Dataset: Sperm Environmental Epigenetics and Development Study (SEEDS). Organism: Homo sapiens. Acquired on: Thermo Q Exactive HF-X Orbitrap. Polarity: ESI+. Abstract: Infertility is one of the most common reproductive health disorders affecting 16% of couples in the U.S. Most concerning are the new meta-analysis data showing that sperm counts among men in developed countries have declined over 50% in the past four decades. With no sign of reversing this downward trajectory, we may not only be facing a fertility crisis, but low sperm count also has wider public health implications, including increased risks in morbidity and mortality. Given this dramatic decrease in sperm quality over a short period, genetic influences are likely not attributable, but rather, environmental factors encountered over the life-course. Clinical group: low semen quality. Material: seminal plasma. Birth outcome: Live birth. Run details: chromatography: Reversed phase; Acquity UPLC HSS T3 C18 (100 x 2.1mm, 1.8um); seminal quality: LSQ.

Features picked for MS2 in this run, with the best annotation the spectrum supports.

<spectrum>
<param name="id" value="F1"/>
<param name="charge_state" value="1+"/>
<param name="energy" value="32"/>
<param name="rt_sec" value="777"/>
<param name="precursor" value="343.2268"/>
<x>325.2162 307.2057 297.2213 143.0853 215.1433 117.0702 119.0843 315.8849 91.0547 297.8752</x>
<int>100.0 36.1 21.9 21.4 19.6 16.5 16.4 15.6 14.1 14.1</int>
<assignment>"C22H29O2+ (H2O lost)" "C22H27O+ (2 H2O lost)" "C21H29O+ (CH2O2 lost)" "C11H11+" "C15H19O+" "C9H9+" "" "" "C7H7+" ""</assignment>
</spectrum>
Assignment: The ion is C22H31O3+.

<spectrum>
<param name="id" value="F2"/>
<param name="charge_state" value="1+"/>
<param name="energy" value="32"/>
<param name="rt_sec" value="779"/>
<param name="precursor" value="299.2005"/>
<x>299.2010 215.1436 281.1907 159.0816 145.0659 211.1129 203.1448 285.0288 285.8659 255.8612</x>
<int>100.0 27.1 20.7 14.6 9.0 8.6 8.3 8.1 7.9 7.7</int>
<assignment>"precursor" "C15H19O+ (C5H8O lost)" "C20H25O+ (H2O lost)" "C11H11O+" "C10H9O+" "C15H15O+ (C5H12O lost)" "" "" "" ""</assignment>
</spectrum>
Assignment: The ion is C20H27O2+. Another ion of the same compound would help confirm this.

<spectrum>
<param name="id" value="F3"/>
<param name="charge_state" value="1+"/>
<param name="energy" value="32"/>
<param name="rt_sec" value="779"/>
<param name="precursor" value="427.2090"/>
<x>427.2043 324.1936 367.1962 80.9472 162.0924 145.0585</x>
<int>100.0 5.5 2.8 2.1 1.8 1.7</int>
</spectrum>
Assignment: Not annotated.

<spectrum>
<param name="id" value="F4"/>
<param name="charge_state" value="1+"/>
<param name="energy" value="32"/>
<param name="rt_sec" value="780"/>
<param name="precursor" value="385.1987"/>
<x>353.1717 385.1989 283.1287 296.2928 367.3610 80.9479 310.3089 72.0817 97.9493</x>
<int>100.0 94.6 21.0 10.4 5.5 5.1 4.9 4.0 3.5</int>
<assignment>"C20H26NaO4+ (CH4O lost)" "precursor" "" "" "" "" "" "" ""</assignment>
</spectrum>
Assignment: The ion is C21H30NaO5+. Another ion of the same compound would help confirm this.

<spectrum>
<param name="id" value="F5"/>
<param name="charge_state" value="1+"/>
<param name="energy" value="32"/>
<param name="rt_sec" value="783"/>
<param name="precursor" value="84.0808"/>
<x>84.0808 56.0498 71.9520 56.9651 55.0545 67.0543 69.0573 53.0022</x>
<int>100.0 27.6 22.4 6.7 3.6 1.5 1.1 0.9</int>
<assignment>"precursor" "C3H6N+ (C2H4 lost)" "" "" "C4H7+ (CH3N lost)" "C5H7+ (NH3 lost)" "" ""</assignment>
</spectrum>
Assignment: The ion is C5H10N+.
Chance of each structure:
Prolinol, OCC1CCCN1 as [M+H-H2O]+ 9%
piperidin-3-ol, OC1CCCNC1 as [M+H-H2O]+ 9%
Tetrahydropyridine, C1=CNCCC1 as [M+H]+ 5%
other 77%

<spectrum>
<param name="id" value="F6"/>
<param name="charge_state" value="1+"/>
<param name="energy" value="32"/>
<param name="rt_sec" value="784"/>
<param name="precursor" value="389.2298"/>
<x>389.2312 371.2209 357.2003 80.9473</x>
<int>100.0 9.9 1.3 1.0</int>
<assignment>"precursor" "C21H32NaO4+ (H2O lost)" "" ""</assignment>
</spectrum>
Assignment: The ion is C21H34NaO5+.
Chance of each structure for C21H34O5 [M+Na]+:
Arbaprostil, CCCCCC(C)(O)C=CC1C(O)CC(=O)C1CC=CCCCC(=O)O 13%
Prostaglandin E2 methyl ester, CCCCCC(O)C=CC1C(O)CC(=O)C1CC=CCCCC(=O)OC 7%
CCCCCC(O)C=CC1C(O)CC2OC(=CCCCC(=O)OC)CC21 4%
other 76%

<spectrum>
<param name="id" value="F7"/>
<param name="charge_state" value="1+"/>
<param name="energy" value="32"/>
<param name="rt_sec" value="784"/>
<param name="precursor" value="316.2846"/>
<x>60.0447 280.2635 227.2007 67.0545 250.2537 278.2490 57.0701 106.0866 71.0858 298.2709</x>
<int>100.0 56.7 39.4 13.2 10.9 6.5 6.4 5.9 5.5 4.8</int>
<assignment>"C2H6NO+" "C18H34NO+ (2 H2O lost)" "C14H27O2+ (C4H11NO lost)" "C5H7+" "C17H32N+ (CH6O3 lost)" "" "C4H9+" "C4H12NO2+" "C5H11+" ""</assignment>
</spectrum>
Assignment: Ion C18H38NO3+, likely [M+H]+ of C18H37NO3; structure open.

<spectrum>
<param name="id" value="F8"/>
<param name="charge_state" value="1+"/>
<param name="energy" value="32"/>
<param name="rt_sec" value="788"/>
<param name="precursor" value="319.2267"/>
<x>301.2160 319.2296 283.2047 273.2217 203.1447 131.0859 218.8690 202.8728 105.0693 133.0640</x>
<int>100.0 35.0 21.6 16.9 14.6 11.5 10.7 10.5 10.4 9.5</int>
<assignment>"C20H29O2+ (H2O lost)" "precursor" "" "C19H29O+ (CH2O2 lost)" "" "C10H11+" "" "" "C8H9+" "C9H9O+"</assignment>
</spectrum>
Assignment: The ion is C20H31O3+.

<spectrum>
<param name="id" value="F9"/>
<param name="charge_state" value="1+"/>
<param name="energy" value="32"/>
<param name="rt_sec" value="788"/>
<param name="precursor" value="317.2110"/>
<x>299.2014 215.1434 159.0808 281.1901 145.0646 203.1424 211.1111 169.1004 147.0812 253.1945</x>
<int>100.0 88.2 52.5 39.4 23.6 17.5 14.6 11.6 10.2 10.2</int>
<assignment>"C20H27O2+ (H2O lost)" "C15H19O+" "C11H11O+" "C20H25O+ (2 H2O lost)" "C10H9O+" "C14H19O+" "" "C13H13+" "C10H11O+" "C19H25+ (CH2O2 + H2O lost)"</assignment>
</spectrum>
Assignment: The ion is C20H29O3+.

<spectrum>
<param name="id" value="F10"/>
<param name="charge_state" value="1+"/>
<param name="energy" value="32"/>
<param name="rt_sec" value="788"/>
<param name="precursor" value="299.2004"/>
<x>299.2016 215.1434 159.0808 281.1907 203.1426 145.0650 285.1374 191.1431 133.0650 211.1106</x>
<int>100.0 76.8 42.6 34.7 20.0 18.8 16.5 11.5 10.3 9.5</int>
<assignment>"precursor" "C15H19O+ (C5H8O lost)" "C11H11O+" "C20H25O+ (H2O lost)" "C14H19O+ (C6H8O lost)" "C10H9O+" "" "C13H19O+" "C9H9O+" ""</assignment>
</spectrum>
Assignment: The ion is C20H27O2+.

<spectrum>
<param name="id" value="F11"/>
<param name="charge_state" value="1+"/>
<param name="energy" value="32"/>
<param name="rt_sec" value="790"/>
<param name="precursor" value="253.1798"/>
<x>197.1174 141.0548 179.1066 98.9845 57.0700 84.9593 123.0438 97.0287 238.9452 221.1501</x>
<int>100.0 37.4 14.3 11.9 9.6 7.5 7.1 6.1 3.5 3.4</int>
<assignment>"C11H17O3+ (C4H8 lost)" "C7H9O3+" "C11H15O2+ (C4H10O lost)" "" "C4H9+" "" "C7H7O2+" "C5H5O2+" "" ""</assignment>
</spectrum>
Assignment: Ion C15H25O3+, likely [M+H]+ of C15H24O3; structure open.
Chance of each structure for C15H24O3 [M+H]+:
5,7-ditert-butyl-8-oxabicyclo[3.2.1]octane-3,6-dione, CC(C)(C)C1C(=O)C2(C(C)(C)C)CC(=O)CC1O2 9%
CC(C)(C)CC(=O)C=CC=CC(=O)OC(C)(C)C (in silico) 4%
other 87%

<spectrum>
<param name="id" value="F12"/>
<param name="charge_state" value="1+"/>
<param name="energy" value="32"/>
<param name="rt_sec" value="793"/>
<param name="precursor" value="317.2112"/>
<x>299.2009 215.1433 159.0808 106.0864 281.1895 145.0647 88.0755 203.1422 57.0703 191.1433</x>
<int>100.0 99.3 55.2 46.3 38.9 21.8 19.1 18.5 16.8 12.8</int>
<assignment>"C20H27O2+ (H2O lost)" "C15H19O+" "C11H11O+" "" "C20H25O+ (2 H2O lost)" "C10H9O+" "" "C14H19O+" "C4H9+" "C13H19O+"</assignment>
</spectrum>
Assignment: The ion is C20H29O3+.
Chance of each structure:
15-deoxy-PGJ2, CCCCCC=CC=C1C(=O)C=CC1CC=CCCCC(=O)O as [M+H]+ 27%
delta-12-PGJ2 (LMFA03010020), CCCCCC(O)CC=C1C(=O)C=CC1CC=CCCCC(=O)O as [M+H-H2O]+ 11%
Prostaglandin E2, CCCCCC(O)C=CC1C(O)CC(=O)C1CC=CCCCC(=O)O as [M+H-2H2O]+ 9%
15-deoxy-Delta(12,14)-prostaglandin A2, CCCCCC=CC=C1C=CC(=O)C1CC=CCCCC(=O)O as [M+H]+ 7%
other 46%
